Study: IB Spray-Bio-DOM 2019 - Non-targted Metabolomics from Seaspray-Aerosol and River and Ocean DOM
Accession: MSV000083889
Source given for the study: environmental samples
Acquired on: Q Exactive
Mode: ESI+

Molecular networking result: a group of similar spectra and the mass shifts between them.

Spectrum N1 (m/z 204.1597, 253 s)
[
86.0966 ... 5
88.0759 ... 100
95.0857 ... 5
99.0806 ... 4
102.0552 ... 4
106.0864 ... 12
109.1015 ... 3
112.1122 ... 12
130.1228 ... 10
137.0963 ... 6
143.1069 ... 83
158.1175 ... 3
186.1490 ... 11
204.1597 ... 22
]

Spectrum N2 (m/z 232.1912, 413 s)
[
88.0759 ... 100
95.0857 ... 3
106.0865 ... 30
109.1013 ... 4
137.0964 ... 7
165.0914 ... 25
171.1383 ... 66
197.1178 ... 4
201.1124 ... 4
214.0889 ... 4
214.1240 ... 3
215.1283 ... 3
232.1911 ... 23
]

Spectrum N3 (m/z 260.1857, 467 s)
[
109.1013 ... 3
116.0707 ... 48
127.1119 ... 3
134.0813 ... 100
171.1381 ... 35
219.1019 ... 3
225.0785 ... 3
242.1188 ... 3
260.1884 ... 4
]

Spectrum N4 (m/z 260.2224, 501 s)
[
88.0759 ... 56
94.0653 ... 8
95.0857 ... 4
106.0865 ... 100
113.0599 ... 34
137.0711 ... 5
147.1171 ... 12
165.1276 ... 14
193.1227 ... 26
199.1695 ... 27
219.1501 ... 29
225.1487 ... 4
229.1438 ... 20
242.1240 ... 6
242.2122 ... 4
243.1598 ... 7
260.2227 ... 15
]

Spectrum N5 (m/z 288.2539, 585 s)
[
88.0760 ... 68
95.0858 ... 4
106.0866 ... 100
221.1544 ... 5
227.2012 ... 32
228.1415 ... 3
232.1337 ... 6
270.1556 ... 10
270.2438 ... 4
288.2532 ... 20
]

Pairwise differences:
N5 vs N2: delta m/z 56.0627, +C4H8
N5 vs N4: delta m/z 28.0315, +C2H4
N2 vs N1: delta m/z 28.0315, +C2H4
N3 vs N2: delta m/z 27.9945, +CO

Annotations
N5: Fragment formulas: 106.0866 C4H12NO2+, 88.0760 C4H10NO+. Lauryl diethanolamide, C16H33NO3, [M+H]+, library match (level 2). SMILES CCCCCCCCCCCC(=O)N(CCO)CCO Chain isomers are possible. Class: Lipids and lipid-like molecules / Fatty Acyls.
N2: C12H26NO3+; most likely C12H25NO3 as [M+H]+. No structure assigned.
N4: N5 -C2H4, so C14H29NO3 as [M+H]+; structure inferred from the neighbour only. Suggests C2H4 fewer (chain two carbons shorter).
N1: C10H22NO3+; most likely C10H21NO3 as [M+H]+. No structure assigned. Likely class: Fatty Acyls.
N3: Fragment formulas: 134.0813 C5H12NO3+, 116.0707 C5H10NO2+, 109.1013 C8H13+. Level 3: related to the [M+H]+ ion of Ser-C8:0, CCCCCCCC(=O)NC(CO)C(=O)O, with +C2H4 (+28.0313 Da). That gives C13H25NO4 ([M+H]+). Treat the relationship as a lead only.
